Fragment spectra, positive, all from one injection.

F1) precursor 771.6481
771.648 : 999 [C47H88NaO6+ precursor]
467.411 : 113
493.426 : 107
95.086 : 107 [C7H11+]
515.408 : 104 [C31H56NaO4+]
549.489 : 103
489.393 : 94 [C29H54NaO4+]
571.471 : 90 [C35H64NaO4+]
521.458 : 88
543.440 : 83 [C33H60NaO4+]
ID: Ion C47H88NaO6+, likely [M+Na]+ of C47H88O6; structure open. RT 18.5 min. Energy setting: 27.5.

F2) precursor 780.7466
523.473 : 999 [C33H63O4+]
71.086 : 341 [C5H11+]
95.086 : 340 [C7H11+]
57.071 : 290 [C4H9+]
109.102 : 234 [C8H13+]
240.269 : 206 [C16H34N+]
85.102 : 199 [C6H13+]
81.071 : 191 [C6H9+]
83.086 : 148 [C6H11+]
97.102 : 130 [C7H13+]
ID: Composition C49H98NO5+; not identified further. Class: Glycerolipids. RT 22.1 min. Energy setting: 27.5.

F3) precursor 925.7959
81.071 : 999 [C6H9+]
95.086 : 930 [C7H11+]
67.055 : 714 [C5H7+]
109.102 : 625 [C8H13+]
83.086 : 479 [C6H11+]
121.102 : 444
69.071 : 413 [C5H9+]
93.070 : 340 [C7H9+]
97.102 : 325 [C7H13+]
91.055 : 322 [C7H7+]
ID: Composition C58H105N2O6+; not identified further. This ion alone may not settle the call. RT 19.2 min. Energy setting: 27.5.

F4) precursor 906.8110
577.520 : 999 [C37H69O4+]
633.546 : 884 [C40H73O5+]
95.086 : 565 [C7H11+]
607.530 : 512
81.071 : 497 [C6H9+]
83.086 : 430 [C6H11+]
97.102 : 402 [C7H13+]
109.102 : 372 [C8H13+]
69.071 : 288 [C5H9+]
71.086 : 275 [C5H11+]
ID: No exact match. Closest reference: TG 51:1 ([M+NH4]+ 864.8015), shifted by +42.0106 (+C2H2O). 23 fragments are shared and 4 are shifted. Formula C56H104O7, [M+NH4]+. The scaffold is a hypothesis. RT 18.5 min. Energy setting: 27.5.

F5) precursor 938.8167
95.086 : 999 [C7H11+]
81.071 : 869 [C6H9+]
67.055 : 650 [C5H7+]
109.102 : 574 [C8H13+]
121.102 : 506
83.086 : 477 [C6H11+]
589.520 : 380 [C38H69O4+]
135.117 : 375
97.102 : 368 [C7H13+]
69.071 : 349 [C5H9+]
ID: Composition C60H108NO6+; not identified further. Class: Glycerolipids. RT 20.3 min. Energy setting: 27.5.

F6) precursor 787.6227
261.222 : 999 [C18H29O+]
95.086 : 892 [C7H11+]
509.458 : 841 [C32H61O4+]
57.071 : 754 [C4H9+]
71.086 : 645 [C5H11+]
85.102 : 583 [C6H13+]
109.102 : 563 [C8H13+]
96.962 : 552
81.071 : 539 [C6H9+]
96.966 : 506
ID: Best ion formula, uncertain: C47H88KO6+. RT 18.4 min. Energy setting: 27.5.

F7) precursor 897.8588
595.558 : 999
596.561 : 735
95.086 : 727 [C7H11+]
71.086 : 583 [C5H11+]
81.071 : 517 [C6H9+]
97.102 : 485 [C7H13+]
594.555 : 474
609.574 : 444
83.086 : 439 [C6H11+]
109.102 : 424 [C8H13+]
ID: Composition C55H113N2O6+; not identified further. This ion alone may not settle the call. RT 24.3 min. Energy setting: 27.5.

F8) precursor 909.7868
909.790 : 999 [C57H106NaO6+ precursor]
627.533 : 194 [C39H72NaO4+]
605.551 : 172
625.517 : 96 [C39H70NaO4+]
603.536 : 80
95.086 : 74 [C7H11+]
653.549 : 55 [C41H74NaO4+]
599.502 : 55 [C37H68NaO4+]
81.070 : 55 [C6H9+]
101.088 : 54
ID: Best ion formula, uncertain: C57H106NaO6+. RT 22.5 min. Energy setting: 27.5.

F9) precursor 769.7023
95.086 : 999 [C7H11+]
71.086 : 800 [C5H11+]
495.433 : 763
57.071 : 759 [C4H9+]
81.071 : 674 [C6H9+]
496.436 : 572
469.417 : 559
109.102 : 557 [C8H13+]
83.086 : 541 [C6H11+]
85.102 : 506 [C6H13+]
ID: Composition C46H93N2O6+; not identified further. This ion alone may not settle the call. RT 18.5 min. Energy setting: 27.5.

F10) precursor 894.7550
549.489 : 999 [C35H65O4+]
95.086 : 881 [C7H11+]
81.071 : 752 [C6H9+]
109.102 : 514 [C8H13+]
67.055 : 500 [C5H7+]
83.086 : 451 [C6H11+]
71.086 : 423 [C5H11+]
121.102 : 413
69.071 : 382 [C5H9+]
97.102 : 338 [C7H13+]
ID: triacylglycerol; TG 54:7; C57H96O6; [M+NH4]+. RT 18.8 min. Energy setting: 27.5.

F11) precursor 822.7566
71.086 : 999 [C5H11+]
57.071 : 877 [C4H9+]
85.102 : 775 [C6H13+]
549.489 : 717 [C35H65O4+]
523.474 : 540 [C33H63O4+]
95.086 : 508 [C7H11+]
577.520 : 426
83.086 : 344 [C6H11+]
109.102 : 332 [C8H13+]
81.071 : 315 [C6H9+]
ID: Ion C51H100NO6+, likely [M+NH4]+ of C51H96O6; structure open. RT 22.8 min. Energy setting: 27.5.

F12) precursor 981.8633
95.086 : 999 [C7H11+]
81.071 : 913 [C6H9+]
682.586 : 775
121.102 : 633
109.102 : 608 [C8H13+]
83.086 : 565 [C6H11+]
604.539 : 481
97.102 : 473 [C7H13+]
135.117 : 467
69.071 : 448 [C5H9+]
ID: Level 4: C62H109NO6 | [M+NH4]+. RT 21.7 min. Energy setting: 27.5.

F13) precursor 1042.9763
95.086 : 999 [C7H11+]
745.707 : 992
743.692 : 860
81.071 : 844 [C6H9+]
601.520 : 816
109.102 : 613 [C8H13+]
83.086 : 488 [C6H11+]
97.102 : 435 [C7H13+]
629.551 : 395
123.117 : 361
ID: Ion C67H128NO6+, likely [M+NH4]+ of C67H124O6; structure open. RT 26.2 min. Energy setting: 27.5.

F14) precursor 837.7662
95.086 : 999 [C7H11+]
81.071 : 802 [C6H9+]
71.086 : 585 [C5H11+]
109.102 : 577 [C8H13+]
539.495 : 576
563.496 : 568 [C35H65NO4+•]
83.086 : 523 [C6H11+]
577.511 : 497 [C36H67NO4+•]
564.499 : 491 [C35H66NO4+]
578.514 : 469
ID: Composition C51H101N2O6+; not identified further. This ion alone may not settle the call. RT 20.2 min. Energy setting: 27.5.

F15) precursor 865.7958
95.086 : 999 [C7H11+]
81.071 : 714 [C6H9+]
109.102 : 620 [C8H13+]
83.086 : 580 [C6H11+]
566.521 : 556
85.102 : 531 [C6H13+]
71.086 : 530 [C5H11+]
69.071 : 431 [C5H9+]
592.534 : 425 [C37H70NO4+]
97.102 : 408 [C7H13+]
ID: Composition C53H105N2O6+; not identified further. This ion alone may not settle the call. RT 21.5 min. Energy setting: 27.5.

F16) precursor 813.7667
539.495 : 999
540.498 : 803
95.086 : 653 [C7H11+]
57.071 : 639 [C4H9+]
71.086 : 585 [C5H11+]
538.492 : 553
81.071 : 438 [C6H9+]
109.102 : 408 [C8H13+]
83.086 : 396 [C6H11+]
97.102 : 392 [C7H13+]
ID: Composition C49H101N2O6+; not identified further. This ion alone may not settle the call. RT 21.3 min. Energy setting: 27.5.

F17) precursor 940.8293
95.086 : 999 [C7H11+]
81.071 : 685 [C6H9+]
591.536 : 537 [C38H71O4+]
109.102 : 483 [C8H13+]
83.086 : 459 [C6H11+]
67.055 : 452 [C5H7+]
97.102 : 429 [C7H13+]
653.552 : 342 [C43H73O4+]
71.086 : 328 [C5H11+]
93.070 : 322 [C7H9+]
ID: Ion C60H110NO6+, likely [M+NH4]+ of C60H106O6; structure open. RT 21.7 min. Energy setting: 27.5.

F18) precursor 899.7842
81.071 : 999 [C6H9+]
95.086 : 994 [C7H11+]
67.055 : 753 [C5H7+]
109.102 : 587 [C8H13+]
602.522 : 534
83.086 : 511 [C6H11+]
121.102 : 483
69.071 : 449 [C5H9+]
135.117 : 365
600.506 : 340
ID: Composition C56H103N2O6+; not identified further. This ion alone may not settle the call. RT 19.1 min. Energy setting: 27.5.

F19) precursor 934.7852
95.086 : 999 [C7H11+]
589.520 : 963 [C38H69O4+]
81.071 : 956 [C6H9+]
109.102 : 615 [C8H13+]
67.055 : 576 [C5H7+]
83.086 : 510 [C6H11+]
121.102 : 483
97.102 : 428 [C7H13+]
135.117 : 389
69.071 : 377 [C5H9+]
ID: Composition C60H104NO6+; not identified further. RT 19.2 min. Energy setting: 27.5.

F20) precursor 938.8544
71.086 : 999 [C5H11+]
85.102 : 748 [C6H13+]
591.572 : 202
95.086 : 168 [C7H11+]
81.071 : 163 [C6H9+]
99.117 : 131 [C7H15+]
97.102 : 121 [C7H13+]
83.086 : 118 [C6H11+]
121.102 : 112
109.102 : 99 [C8H13+]
ID: Composition C61H112NO5+; not identified further. This ion alone may not settle the call. RT 22.7 min. Energy setting: 27.5.

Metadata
Source: Homo sapiens
Instrument: Thermo Q Exactive Orbitrap
Sample: extract: hexane phase (neutral lipids); material: adipose tissue; clinical group: healthy; chromatography: Reversed phase; Thermo Accucore C18 (150 x 2.1mm,2.6um); extraction phase: HEX; sample source: Abdominal WAT
Title: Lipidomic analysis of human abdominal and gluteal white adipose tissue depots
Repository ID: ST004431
